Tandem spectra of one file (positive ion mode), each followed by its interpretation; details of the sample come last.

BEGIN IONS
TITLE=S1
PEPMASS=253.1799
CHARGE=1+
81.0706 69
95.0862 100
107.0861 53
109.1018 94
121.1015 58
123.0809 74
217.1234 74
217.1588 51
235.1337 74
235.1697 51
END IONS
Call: Ion C15H25O3+, likely [M+H]+ of C15H24O3; structure open. Observed at 13.9 min.
Fragment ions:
- 81.0706 = C6H9+
- 95.0862 = C7H11+
- 107.0861 = C8H11+
- 109.1018 = C8H13+
- 121.1015 = C9H13+
- 123.0809 = C8H11O+
- 217.1588 = C15H21O+ (loss of 2 H2O)
- 235.1697 = C15H23O2+ (loss of H2O)

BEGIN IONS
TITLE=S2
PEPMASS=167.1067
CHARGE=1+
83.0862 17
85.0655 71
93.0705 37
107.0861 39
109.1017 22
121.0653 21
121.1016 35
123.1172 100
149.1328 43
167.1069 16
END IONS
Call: Composition C10H15O2+; not identified further. Observed at 13.9 min.
Fragment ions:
- 83.0862 = C6H11+ (loss of C4H4O2)
- 85.0655 = C5H9O+ (loss of C5H6O)
- 93.0705 = C7H9+ (loss of C3H6O2)
- 107.0861 = C8H11+ (loss of C2H4O2)
- 109.1017 = C8H13+ (loss of C2H2O2)
- 121.0653 = C8H9O+ (loss of C2H6O)
- 121.1016 = C9H13+ (loss of CH2O2)
- 123.1172 = C9H15+ (loss of CO2)
- 167.1069 = C10H15O2+ (precursor)

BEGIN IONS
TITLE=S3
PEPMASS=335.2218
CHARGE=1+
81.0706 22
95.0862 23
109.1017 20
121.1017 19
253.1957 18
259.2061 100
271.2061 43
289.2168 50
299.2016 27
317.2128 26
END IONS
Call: Composition C20H31O4+; not identified further. Observed at 13.9 min.
Fragment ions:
- 81.0706 = C6H9+
- 95.0862 = C7H11+
- 109.1017 = C8H13+
- 121.1017 = C9H13+
- 253.1957 = C19H25+ (loss of CH6O4)
- 259.2061 = C18H27O+ (loss of C2H4O3)
- 271.2061 = C19H27O+ (loss of CH2O2 + H2O)
- 289.2168 = C19H29O2+ (loss of CH2O2)
- 299.2016 = C20H27O2+ (loss of 2 H2O)
- 317.2128 = C20H29O3+ (loss of H2O)

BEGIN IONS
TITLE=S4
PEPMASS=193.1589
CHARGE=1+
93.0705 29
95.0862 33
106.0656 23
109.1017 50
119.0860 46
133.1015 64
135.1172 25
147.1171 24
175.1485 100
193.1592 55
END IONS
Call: Composition C13H21O+; not identified further. Observed at 13.9 min.
Fragment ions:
- 93.0705 = C7H9+
- 95.0862 = C7H11+ (loss of C6H10O)
- 109.1017 = C8H13+ (loss of C5H8O)
- 119.0860 = C9H11+ (loss of C4H10O)
- 133.1015 = C10H13+ (loss of C3H8O)
- 135.1172 = C10H15+ (loss of C3H6O)
- 147.1171 = C11H15+ (loss of C2H6O)
- 175.1485 = C13H19+ (loss of H2O)
- 193.1592 = C13H21O+ (precursor)

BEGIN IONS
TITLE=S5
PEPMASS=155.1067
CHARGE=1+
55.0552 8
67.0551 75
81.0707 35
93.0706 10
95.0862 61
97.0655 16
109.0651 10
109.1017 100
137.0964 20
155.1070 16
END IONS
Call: Ion C9H15O2+, likely [M+H]+ of C9H14O2; structure open. Observed at 14.0 min.
Fragment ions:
- 55.0552 = C4H7+
- 67.0551 = C5H7+ (loss of C4H8O2)
- 81.0707 = C6H9+ (loss of C3H6O2)
- 93.0706 = C7H9+ (loss of C2H6O2)
- 95.0862 = C7H11+ (loss of C2H4O2)
- 97.0655 = C6H9O+ (loss of C3H6O)
- 109.0651 = C7H9O+ (loss of C2H6O)
- 109.1017 = C8H13+ (loss of CH2O2)
- 137.0964 = C9H13O+ (loss of H2O)
- 155.1070 = C9H15O2+ (precursor)
Chance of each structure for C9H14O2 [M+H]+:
- 0.21 5-pent-1-enyloxolan-2-one, CCCC=CC1CCC(=O)O1
- 0.79 none of these

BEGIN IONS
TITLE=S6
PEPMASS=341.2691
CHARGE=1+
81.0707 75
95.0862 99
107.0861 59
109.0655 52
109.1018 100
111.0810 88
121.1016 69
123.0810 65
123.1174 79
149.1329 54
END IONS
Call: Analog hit: FA 18:1;O2 | [M+H-H2O]+ | delta +44.0262 | +C2H4O. That gives C20H37O4+. The link is tentative. Observed at 14.0 min.
Fragment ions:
- 81.0707 = C6H9+
- 95.0862 = C7H11+
- 107.0861 = C8H11+
- 109.1018 = C8H13+
- 111.0810 = C7H11O+
- 121.1016 = C9H13+
- 123.0810 = C8H11O+
- 123.1174 = C9H15+
- 149.1329 = C11H17+

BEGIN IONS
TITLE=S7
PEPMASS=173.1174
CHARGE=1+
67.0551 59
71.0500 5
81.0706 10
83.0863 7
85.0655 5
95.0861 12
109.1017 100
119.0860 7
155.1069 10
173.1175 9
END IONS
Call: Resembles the [M+H]+ spectrum of FA 9:2 (m/z 155.1067); the precursor differs by +H2O. That gives C9H17O3+. Reads as water added: a hydrated form, or a less dehydrated ion of the same compound. The link is tentative. Observed at 14.0 min.
Fragment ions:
- 67.0551 = C5H7+
- 71.0500 = C4H7O+
- 81.0706 = C6H9+ (loss of C3H8O3)
- 83.0863 = C6H11+ (loss of C3H6O3)
- 85.0655 = C5H9O+ (loss of C4H8O2)
- 95.0861 = C7H11+ (loss of C2H6O3)
- 109.1017 = C8H13+ (loss of CH2O2 + H2O)
- 119.0860 = C9H11+ (loss of 3 H2O)
- 155.1069 = C9H15O2+ (loss of H2O)
- 173.1175 = C9H17O3+ (precursor)

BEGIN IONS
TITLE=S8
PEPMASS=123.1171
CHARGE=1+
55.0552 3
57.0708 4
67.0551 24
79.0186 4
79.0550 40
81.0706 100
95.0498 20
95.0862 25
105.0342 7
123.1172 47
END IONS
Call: Composition C9H15+; not identified further. Observed at 14.0 min.
Fragment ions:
- 57.0708 = C4H9+ (loss of C5H6)
- 67.0551 = C5H7+ (loss of C4H8)
- 79.0550 = C6H7+ (loss of C3H8)
- 81.0706 = C6H9+ (loss of C3H6)
- 95.0862 = C7H11+ (loss of C2H4)
- 123.1172 = C9H15+ (precursor)

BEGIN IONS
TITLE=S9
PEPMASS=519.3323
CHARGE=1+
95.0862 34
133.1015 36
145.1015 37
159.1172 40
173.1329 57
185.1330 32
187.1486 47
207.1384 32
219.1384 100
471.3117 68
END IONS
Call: Ion C30H47O7+, likely [M+H]+ of C30H46O7; structure open. Observed at 14.0 min.
Fragment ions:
- 95.0862 = C7H11+
- 133.1015 = C10H13+
- 145.1015 = C11H13+
- 159.1172 = C12H15+
- 173.1329 = C13H17+
- 185.1330 = C14H17+
- 187.1486 = C14H19+
- 207.1384 = C13H19O2+
- 219.1384 = C14H19O2+
- 471.3117 = C29H43O5+ (loss of CH4O2)

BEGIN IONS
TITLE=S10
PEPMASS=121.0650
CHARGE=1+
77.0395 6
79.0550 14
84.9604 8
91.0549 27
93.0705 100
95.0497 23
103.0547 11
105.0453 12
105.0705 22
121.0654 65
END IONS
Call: Composition C8H9O+; not identified further. Class: Benzene and substituted derivatives. Observed at 14.0 min.
Fragment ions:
- 77.0395 = C6H5+ (loss of C2H4O)
- 79.0550 = C6H7+ (loss of C2H2O)
- 91.0549 = C7H7+ (loss of CH2O)
- 93.0705 = C7H9+ (loss of CO)
- 95.0497 = C6H7O+ (loss of C2H2)
- 103.0547 = C8H7+ (loss of H2O)
- 121.0654 = C8H9O+ (precursor)

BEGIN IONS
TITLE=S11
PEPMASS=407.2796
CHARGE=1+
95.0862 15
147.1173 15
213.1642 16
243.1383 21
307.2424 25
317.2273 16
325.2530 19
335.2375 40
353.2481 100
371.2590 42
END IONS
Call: Level 2: 3-alpha-7-beta-12-keto | C24H38O5 | [M+H]+ | CC(CCC(=O)O)C1CCC2C3C(O)CC4CC(O)CCC4(C)C3CC(=O)C12C. Class: Lipids and lipid-like molecules / Steroids and steroid derivatives. Observed at 14.0 min.
Fragment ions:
- 95.0862 = C7H11+
- 147.1173 = C11H15+
- 213.1642 = C16H21+
- 307.2424 = C23H31+
- 317.2273 = C24H29+ (loss of H10O5)
- 325.2530 = C23H33O+ (loss of CH6O4)
- 335.2375 = C24H31O+ (loss of H8O4)
- 353.2481 = C24H33O2+ (loss of 3 H2O)
- 371.2590 = C24H35O3+ (loss of 2 H2O)

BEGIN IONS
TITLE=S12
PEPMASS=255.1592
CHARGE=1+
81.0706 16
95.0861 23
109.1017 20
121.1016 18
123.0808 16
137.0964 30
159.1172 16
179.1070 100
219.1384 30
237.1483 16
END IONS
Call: Composition C14H23O4+; not identified further. Observed at 14.0 min.
Fragment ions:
- 81.0706 = C6H9+
- 95.0861 = C7H11+
- 109.1017 = C8H13+
- 121.1016 = C9H13+
- 123.0808 = C8H11O+
- 137.0964 = C9H13O+
- 159.1172 = C12H15+ (loss of C2H8O4)
- 179.1070 = C11H15O2+ (loss of C3H8O2)
- 219.1384 = C14H19O2+ (loss of 2 H2O)
- 237.1483 = C14H21O3+ (loss of H2O)

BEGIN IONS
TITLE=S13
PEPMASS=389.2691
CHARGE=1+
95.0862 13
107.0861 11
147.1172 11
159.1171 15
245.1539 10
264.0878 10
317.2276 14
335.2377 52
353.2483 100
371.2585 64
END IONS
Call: Composition C24H37O4+; not identified further. Class: Steroids and steroid derivatives. Observed at 14.0 min.
Fragment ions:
- 95.0862 = C7H11+
- 107.0861 = C8H11+
- 147.1172 = C11H15+
- 159.1171 = C12H15+
- 245.1539 = C16H21O2+
- 317.2276 = C24H29+ (loss of H8O4)
- 335.2377 = C24H31O+ (loss of 3 H2O)
- 353.2483 = C24H33O2+ (loss of 2 H2O)
- 371.2585 = C24H35O3+ (loss of H2O)
Chance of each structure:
- 0.30 CC(CCC(=O)O)C1CCC2C3C(=O)C(O)C4CC(O)CCC4(C)C3CCC12C as [M+H-H2O]+
- 0.07 9(11),(5beta)-Cholenic acid-3alpha-ol-12-one, CC(CCC(=O)O)C1CCC2C3CCC4CC(O)CCC4(C)C3=CC(=O)C12C as [M+H]+
- 0.05 3beta-Hydroxy-11-oxo-5beta-chol-8-en-24-oic Acid, CC(CCC(=O)O)C1CCC2C3=C(C(=O)CC21C)C1(C)CCC(O)CC1CC3 as [M+H]+
- 0.04 3,6-Diketocholanic acid, CC(CCC(=O)O)C1CCC2C3CC(=O)C4CC(=O)CCC4(C)C3CCC12C as [M+H]+
- 0.54 none of these

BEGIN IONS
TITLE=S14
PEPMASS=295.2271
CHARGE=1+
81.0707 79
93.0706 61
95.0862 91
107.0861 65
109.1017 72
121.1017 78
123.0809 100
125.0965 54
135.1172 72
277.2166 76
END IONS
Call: Composition C18H31O3+; not identified further. Observed at 14.0 min.
Fragment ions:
- 81.0707 = C6H9+
- 93.0706 = C7H9+
- 95.0862 = C7H11+
- 107.0861 = C8H11+
- 109.1017 = C8H13+
- 121.1017 = C9H13+
- 123.0809 = C8H11O+
- 125.0965 = C8H13O+
- 135.1172 = C10H15+
- 277.2166 = C18H29O2+ (loss of H2O)

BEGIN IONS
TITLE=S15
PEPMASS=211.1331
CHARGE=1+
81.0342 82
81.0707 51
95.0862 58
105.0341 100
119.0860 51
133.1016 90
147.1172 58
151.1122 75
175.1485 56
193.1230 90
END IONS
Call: Ion C12H19O3+, likely [M+H]+ of C12H18O3; structure open. Observed at 14.0 min.
Fragment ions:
- 81.0342 = C5H5O+
- 81.0707 = C6H9+
- 95.0862 = C7H11+
- 105.0341 = C7H5O+
- 119.0860 = C9H11+ (loss of C3H8O3)
- 133.1016 = C10H13+ (loss of C2H6O3)
- 147.1172 = C11H15+ (loss of CH2O2 + H2O)
- 151.1122 = C10H15O+ (loss of C2H4O2)
- 193.1230 = C12H17O2+ (loss of H2O)
Chance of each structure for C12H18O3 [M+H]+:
- 0.11 2-furan-octanoic acid, O=C(O)CCCCCCCc1ccco1
- 0.89 none of these

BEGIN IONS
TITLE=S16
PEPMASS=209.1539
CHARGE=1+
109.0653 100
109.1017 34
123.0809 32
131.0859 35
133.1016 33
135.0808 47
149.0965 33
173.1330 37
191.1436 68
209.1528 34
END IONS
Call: Composition C13H21O2+; not identified further. Observed at 14.0 min.
Fragment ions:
- 109.0653 = C7H9O+
- 109.1017 = C8H13+
- 123.0809 = C8H11O+ (loss of C5H10O)
- 131.0859 = C10H11+ (loss of C3H10O2)
- 133.1016 = C10H13+ (loss of C3H8O2)
- 135.0808 = C9H11O+ (loss of C4H10O)
- 149.0965 = C10H13O+ (loss of C3H8O)
- 173.1330 = C13H17+ (loss of 2 H2O)
- 191.1436 = C13H19O+ (loss of H2O)
- 209.1528 = C13H21O2+ (precursor)

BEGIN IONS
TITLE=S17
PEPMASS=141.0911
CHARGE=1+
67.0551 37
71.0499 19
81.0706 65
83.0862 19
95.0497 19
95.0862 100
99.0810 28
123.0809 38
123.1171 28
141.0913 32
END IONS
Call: Ion C8H13O2+, likely [M+H]+ of C8H12O2; structure open. Observed at 14.0 min.
Fragment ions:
- 67.0551 = C5H7+ (loss of C3H6O2)
- 71.0499 = C4H7O+ (loss of C4H6O)
- 81.0706 = C6H9+ (loss of C2H4O2)
- 83.0862 = C6H11+ (loss of C2H2O2)
- 95.0497 = C6H7O+ (loss of C2H6O)
- 95.0862 = C7H11+ (loss of CH2O2)
- 99.0810 = C6H11O+ (loss of C2H2O)
- 123.0809 = C8H11O+ (loss of H2O)
- 141.0913 = C8H13O2+ (precursor)

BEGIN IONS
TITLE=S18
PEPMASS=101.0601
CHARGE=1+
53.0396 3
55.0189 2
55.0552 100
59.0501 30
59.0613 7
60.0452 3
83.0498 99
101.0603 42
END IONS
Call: Composition C5H9O2+; not identified further. Class: Lactones. Observed at 14.0 min.
Fragment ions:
- 55.0552 = C4H7+ (loss of CH2O2)
- 59.0501 = C3H7O+ (loss of C2H2O)
- 83.0498 = C5H7O+ (loss of H2O)
- 101.0603 = C5H9O2+ (precursor)

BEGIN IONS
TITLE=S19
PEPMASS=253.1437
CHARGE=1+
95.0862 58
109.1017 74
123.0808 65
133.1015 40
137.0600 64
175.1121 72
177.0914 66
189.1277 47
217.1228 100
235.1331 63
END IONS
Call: Composition C14H21O4+; not identified further. Observed at 14.0 min.
Fragment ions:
- 95.0862 = C7H11+
- 109.1017 = C8H13+
- 123.0808 = C8H11O+
- 133.1015 = C10H13+
- 137.0600 = C8H9O2+
- 175.1121 = C12H15O+ (loss of C2H6O3)
- 177.0914 = C11H13O2+ (loss of C3H8O2)
- 189.1277 = C13H17O+ (loss of CH2O2 + H2O)
- 217.1228 = C14H17O2+ (loss of 2 H2O)
- 235.1331 = C14H19O3+ (loss of H2O)

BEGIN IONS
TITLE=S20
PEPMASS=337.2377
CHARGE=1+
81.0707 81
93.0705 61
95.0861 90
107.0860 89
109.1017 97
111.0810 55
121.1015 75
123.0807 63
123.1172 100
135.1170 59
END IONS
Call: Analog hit: FA 18:2;O3 | [M+H-2H2O]+ | delta +44.0262 | +C2H4O. Ion formula C20H33O4+. The scaffold is a hypothesis. Observed at 14.0 min.
Fragment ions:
- 81.0707 = C6H9+
- 93.0705 = C7H9+
- 95.0861 = C7H11+
- 107.0860 = C8H11+
- 109.1017 = C8H13+
- 111.0810 = C7H11O+
- 121.1015 = C9H13+
- 123.0807 = C8H11O+
- 123.1172 = C9H15+
- 135.1170 = C10H15+

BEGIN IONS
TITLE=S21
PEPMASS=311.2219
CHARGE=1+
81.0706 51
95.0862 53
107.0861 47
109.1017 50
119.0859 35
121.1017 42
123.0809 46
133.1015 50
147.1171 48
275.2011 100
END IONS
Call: Composition C18H31O4+; not identified further. Class: Fatty Acyls. Observed at 14.1 min.
Fragment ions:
- 81.0706 = C6H9+
- 95.0862 = C7H11+
- 107.0861 = C8H11+
- 109.1017 = C8H13+
- 119.0859 = C9H11+
- 121.1017 = C9H13+
- 123.0809 = C8H11O+
- 133.1015 = C10H13+
- 147.1171 = C11H15+
- 275.2011 = C18H27O2+ (loss of 2 H2O)

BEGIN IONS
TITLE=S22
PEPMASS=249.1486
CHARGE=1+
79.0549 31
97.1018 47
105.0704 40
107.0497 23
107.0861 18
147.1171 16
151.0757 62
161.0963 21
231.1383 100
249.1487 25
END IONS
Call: Composition C15H21O3+; not identified further. Observed at 14.1 min.
Fragment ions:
- 79.0549 = C6H7+
- 97.1018 = C7H13+
- 105.0704 = C8H9+
- 107.0497 = C7H7O+
- 107.0861 = C8H11+
- 147.1171 = C11H15+
- 151.0757 = C9H11O2+ (loss of C6H10O)
- 161.0963 = C11H13O+ (loss of C4H8O2)
- 231.1383 = C15H19O2+ (loss of H2O)
- 249.1487 = C15H21O3+ (precursor)

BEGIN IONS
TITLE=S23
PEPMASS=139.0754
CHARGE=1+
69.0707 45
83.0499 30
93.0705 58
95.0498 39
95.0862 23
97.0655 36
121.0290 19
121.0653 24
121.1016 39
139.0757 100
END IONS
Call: Composition C8H11O2+; not identified further. Observed at 14.1 min.
Fragment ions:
- 69.0707 = C5H9+ (loss of C3H2O2)
- 83.0499 = C5H7O+ (loss of C3H4O)
- 93.0705 = C7H9+ (loss of CH2O2)
- 95.0498 = C6H7O+ (loss of C2H4O)
- 95.0862 = C7H11+ (loss of CO2)
- 97.0655 = C6H9O+ (loss of C2H2O)
- 121.0653 = C8H9O+ (loss of H2O)
- 139.0757 = C8H11O2+ (precursor)

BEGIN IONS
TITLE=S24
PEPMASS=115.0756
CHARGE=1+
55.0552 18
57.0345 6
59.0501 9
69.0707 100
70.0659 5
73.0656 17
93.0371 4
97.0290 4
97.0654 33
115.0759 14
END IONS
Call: Ion C6H11O2+, likely [M+H]+ of C6H10O2; structure open. Class: Lactones. Observed at 14.1 min.
Fragment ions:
- 55.0552 = C4H7+ (loss of C2H4O2)
- 57.0345 = C3H5O+ (loss of C3H6O)
- 59.0501 = C3H7O+ (loss of C3H4O)
- 69.0707 = C5H9+ (loss of CH2O2)
- 73.0656 = C4H9O+ (loss of C2H2O)
- 97.0654 = C6H9O+ (loss of H2O)
- 115.0759 = C6H11O2+ (precursor)

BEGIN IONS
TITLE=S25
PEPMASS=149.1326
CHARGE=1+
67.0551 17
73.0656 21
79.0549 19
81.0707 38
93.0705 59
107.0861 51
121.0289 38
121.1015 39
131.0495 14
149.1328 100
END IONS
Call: Composition C11H17+; not identified further. Observed at 14.1 min.
Fragment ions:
- 67.0551 = C5H7+ (loss of C6H10)
- 79.0549 = C6H7+ (loss of C5H10)
- 81.0707 = C6H9+ (loss of C5H8)
- 93.0705 = C7H9+ (loss of C4H8)
- 107.0861 = C8H11+ (loss of C3H6)
- 121.1015 = C9H13+ (loss of C2H4)
- 149.1328 = C11H17+ (precursor)

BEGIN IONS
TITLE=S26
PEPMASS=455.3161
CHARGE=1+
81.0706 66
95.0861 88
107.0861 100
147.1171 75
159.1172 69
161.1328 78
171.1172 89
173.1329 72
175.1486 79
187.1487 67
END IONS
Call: Level 3: related to the [M+H-H2O]+ ion of enoxolone, CC1(C(=O)O)CCC2(C)CCC3(C)C(=CC(=O)C4C5(C)CCC(O)C(C)(C)C5CCC43C)C2C1, with +O -CH2 (+1.9793 Da). Ion formula C29H43O4+. Treat the relationship as a lead only. Observed at 14.1 min.
Fragment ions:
- 81.0706 = C6H9+
- 95.0861 = C7H11+
- 107.0861 = C8H11+
- 147.1171 = C11H15+
- 159.1172 = C12H15+
- 161.1328 = C12H17+
- 171.1172 = C13H15+
- 173.1329 = C13H17+
- 175.1486 = C13H19+
- 187.1487 = C14H19+

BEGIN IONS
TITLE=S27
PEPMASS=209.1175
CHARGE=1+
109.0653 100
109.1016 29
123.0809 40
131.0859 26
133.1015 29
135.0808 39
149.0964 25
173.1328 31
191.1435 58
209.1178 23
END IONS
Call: Composition C12H17O3+; not identified further. Observed at 14.1 min.
Fragment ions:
- 109.0653 = C7H9O+
- 109.1016 = C8H13+
- 123.0809 = C8H11O+ (loss of C4H6O2)
- 131.0859 = C10H11+ (loss of C2H6O3)
- 133.1015 = C10H13+ (loss of C2H4O3)
- 135.0808 = C9H11O+ (loss of C3H6O2)
- 149.0964 = C10H13O+ (loss of C2H4O2)
- 209.1178 = C12H17O3+ (precursor)

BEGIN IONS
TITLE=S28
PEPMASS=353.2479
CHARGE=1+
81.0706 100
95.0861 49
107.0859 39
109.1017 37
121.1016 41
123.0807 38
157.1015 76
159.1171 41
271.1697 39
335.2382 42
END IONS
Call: Tentative composition C24H33O2+. Possibly formed in the source. Observed at 14.1 min.
Fragment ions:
- 81.0706 = C6H9+
- 95.0861 = C7H11+
- 107.0859 = C8H11+
- 109.1017 = C8H13+
- 121.1016 = C9H13+
- 123.0807 = C8H11O+
- 157.1015 = C12H13+
- 159.1171 = C12H15+
- 271.1697 = C18H23O2+ (loss of C6H10)
- 335.2382 = C24H31O+ (loss of H2O)

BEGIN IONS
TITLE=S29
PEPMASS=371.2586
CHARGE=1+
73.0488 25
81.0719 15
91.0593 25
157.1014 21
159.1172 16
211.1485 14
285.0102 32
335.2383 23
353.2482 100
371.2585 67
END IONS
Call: Composition C24H35O3+; not identified further. Class: Steroids and steroid derivatives. Possibly formed in the source. Observed at 14.1 min.
Fragment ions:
- 157.1014 = C12H13+
- 159.1172 = C12H15+
- 211.1485 = C16H19+
- 335.2383 = C24H31O+ (loss of 2 H2O)
- 353.2482 = C24H33O2+ (loss of H2O)
- 371.2585 = C24H35O3+ (precursor)

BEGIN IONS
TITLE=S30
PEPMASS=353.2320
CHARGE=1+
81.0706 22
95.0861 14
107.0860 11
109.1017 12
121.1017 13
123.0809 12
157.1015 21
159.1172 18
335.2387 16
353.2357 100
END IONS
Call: Ion C20H33O5+, likely [M+H]+ of C20H32O5; structure open. Observed at 14.1 min.
Fragment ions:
- 81.0706 = C6H9+
- 95.0861 = C7H11+
- 107.0860 = C8H11+
- 109.1017 = C8H13+
- 121.1017 = C9H13+
- 123.0809 = C8H11O+
- 157.1015 = C12H13+
- 159.1172 = C12H15+
- 353.2357 = C20H33O5+ (precursor)

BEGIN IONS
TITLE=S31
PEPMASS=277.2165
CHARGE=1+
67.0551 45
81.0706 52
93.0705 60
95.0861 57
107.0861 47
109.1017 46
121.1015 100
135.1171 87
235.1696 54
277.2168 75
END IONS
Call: Composition C18H29O2+; not identified further. Class: Fatty Acyls. Observed at 14.1 min.
Fragment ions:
- 67.0551 = C5H7+
- 81.0706 = C6H9+
- 93.0705 = C7H9+
- 95.0861 = C7H11+
- 107.0861 = C8H11+
- 109.1017 = C8H13+
- 121.1015 = C9H13+
- 135.1171 = C10H15+
- 235.1696 = C15H23O2+ (loss of C3H6)
- 277.2168 = C18H29O2+ (precursor)

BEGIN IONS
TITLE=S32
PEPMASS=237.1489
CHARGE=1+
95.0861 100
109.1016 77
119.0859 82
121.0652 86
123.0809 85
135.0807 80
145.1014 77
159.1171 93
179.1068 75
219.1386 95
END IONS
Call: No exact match. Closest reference: 6-Oxocativic acid, CC1=CC(=O)C2C(C)(C)CCCC2(C)C1CCC(C)CC(=O)O ([M+H]+ 321.2424), shifted by -84.0939 (-C6H12). Formula C14H20O3, [M+H]+. The link is tentative. Observed at 14.1 min.
Fragment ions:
- 95.0861 = C7H11+
- 109.1016 = C8H13+
- 119.0859 = C9H11+
- 121.0652 = C8H9O+
- 123.0809 = C8H11O+
- 135.0807 = C9H11O+
- 145.1014 = C11H13+ (loss of C3H8O3)
- 159.1171 = C12H15+ (loss of C2H6O3)
- 179.1068 = C11H15O2+ (loss of C3H6O)
- 219.1386 = C14H19O2+ (loss of H2O)

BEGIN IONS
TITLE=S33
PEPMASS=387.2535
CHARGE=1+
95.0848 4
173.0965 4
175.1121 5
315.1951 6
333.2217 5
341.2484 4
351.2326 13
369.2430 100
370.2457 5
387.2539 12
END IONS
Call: Level 3: related to the [M+H-H2O]+ ion of 12-Ketolithocholic acid, CC(CCC(=O)O)C1CCC2C3CCC4CC(O)CCC4(C)C3CC(=O)C12C, with +O -H2 (+13.9793 Da). That gives C24H35O4+. The formula is firmer than the structure. Observed at 14.1 min.
Fragment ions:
- 173.0965 = C12H13O+
- 175.1121 = C12H15O+
- 333.2217 = C24H29O+ (loss of 3 H2O)
- 341.2484 = C23H33O2+ (loss of CH2O2)
- 351.2326 = C24H31O2+ (loss of 2 H2O)
- 369.2430 = C24H33O3+ (loss of H2O)
- 387.2539 = C24H35O4+ (precursor)

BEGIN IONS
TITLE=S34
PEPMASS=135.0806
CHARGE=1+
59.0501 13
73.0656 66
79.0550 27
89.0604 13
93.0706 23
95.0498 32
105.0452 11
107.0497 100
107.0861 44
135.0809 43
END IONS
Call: Composition C9H11O+; not identified further. May be an in-source fragment of S32. Observed at 14.1 min.
Fragment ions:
- 59.0501 = C3H7O+ (loss of C6H4)
- 79.0550 = C6H7+ (loss of C3H4O)
- 93.0706 = C7H9+ (loss of C2H2O)
- 95.0498 = C6H7O+ (loss of C3H4)
- 107.0497 = C7H7O+ (loss of C2H4)
- 107.0861 = C8H11+ (loss of CO)
- 135.0809 = C9H11O+ (precursor)

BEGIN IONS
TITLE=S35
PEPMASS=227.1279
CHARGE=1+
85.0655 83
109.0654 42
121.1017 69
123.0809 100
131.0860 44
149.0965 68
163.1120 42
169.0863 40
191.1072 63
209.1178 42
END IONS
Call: Ion C12H19O4+, likely [M+H]+ of C12H18O4; structure open. Observed at 14.1 min.
Fragment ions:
- 85.0655 = C5H9O+
- 109.0654 = C7H9O+
- 121.1017 = C9H13+
- 123.0809 = C8H11O+
- 131.0860 = C10H11+ (loss of C2H8O4)
- 149.0965 = C10H13O+ (loss of C2H6O3)
- 163.1120 = C11H15O+ (loss of CH2O2 + H2O)
- 169.0863 = C9H13O3+ (loss of C3H6O)
- 191.1072 = C12H15O2+ (loss of 2 H2O)
- 209.1178 = C12H17O3+ (loss of H2O)

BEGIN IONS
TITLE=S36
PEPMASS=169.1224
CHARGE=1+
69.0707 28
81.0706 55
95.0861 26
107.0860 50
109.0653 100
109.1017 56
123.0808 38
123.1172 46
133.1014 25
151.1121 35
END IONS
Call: Composition C10H17O2+; not identified further. Observed at 14.1 min.
Fragment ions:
- 69.0707 = C5H9+
- 81.0706 = C6H9+ (loss of C4H8O2)
- 95.0861 = C7H11+ (loss of C3H6O2)
- 107.0860 = C8H11+ (loss of C2H6O2)
- 109.0653 = C7H9O+ (loss of C3H8O)
- 109.1017 = C8H13+ (loss of C2H4O2)
- 123.0808 = C8H11O+ (loss of C2H6O)
- 123.1172 = C9H15+ (loss of CH2O2)
- 133.1014 = C10H13+ (loss of 2 H2O)
- 151.1121 = C10H15O+ (loss of H2O)

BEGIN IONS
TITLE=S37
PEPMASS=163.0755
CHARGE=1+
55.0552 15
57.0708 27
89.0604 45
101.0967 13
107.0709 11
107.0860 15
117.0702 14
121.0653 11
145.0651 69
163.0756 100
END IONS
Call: Composition C10H11O2+; not identified further. Observed at 14.2 min.
Fragment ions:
- 55.0552 = C4H7+
- 107.0860 = C8H11+ (loss of C2O2)
- 117.0702 = C9H9+ (loss of CH2O2)
- 121.0653 = C8H9O+ (loss of C2H2O)
- 145.0651 = C10H9O+ (loss of H2O)
- 163.0756 = C10H11O2+ (precursor)

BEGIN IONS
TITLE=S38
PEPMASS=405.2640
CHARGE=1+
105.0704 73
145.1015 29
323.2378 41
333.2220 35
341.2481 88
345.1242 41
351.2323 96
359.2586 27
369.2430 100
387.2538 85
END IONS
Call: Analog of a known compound (CC(CCC(=O)O)C1CCC2C3C(=O)C(O)C4CC(O)CCC4(C)C3CCC12C); mass difference -2.0157, -H2. That gives C24H36O5 ([M+H]+). Treat the relationship as a lead only. Observed at 14.2 min.
Fragment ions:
- 105.0704 = C8H9+
- 145.1015 = C11H13+
- 323.2378 = C23H31O+ (loss of CH6O4)
- 333.2220 = C24H29O+ (loss of H8O4)
- 341.2481 = C23H33O2+ (loss of CH2O2 + H2O)
- 351.2323 = C24H31O2+ (loss of 3 H2O)
- 369.2430 = C24H33O3+ (loss of 2 H2O)
- 387.2538 = C24H35O4+ (loss of H2O)

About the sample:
Source given for the study: C57BL/6
Acquired on: Q-Exactive
Preparation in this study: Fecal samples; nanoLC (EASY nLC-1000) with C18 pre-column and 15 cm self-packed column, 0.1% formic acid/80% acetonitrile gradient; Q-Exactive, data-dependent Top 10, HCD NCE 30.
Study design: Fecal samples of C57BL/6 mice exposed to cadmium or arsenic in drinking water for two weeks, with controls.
Method: nanoLC Q-Exactive positive DDA
Dataset: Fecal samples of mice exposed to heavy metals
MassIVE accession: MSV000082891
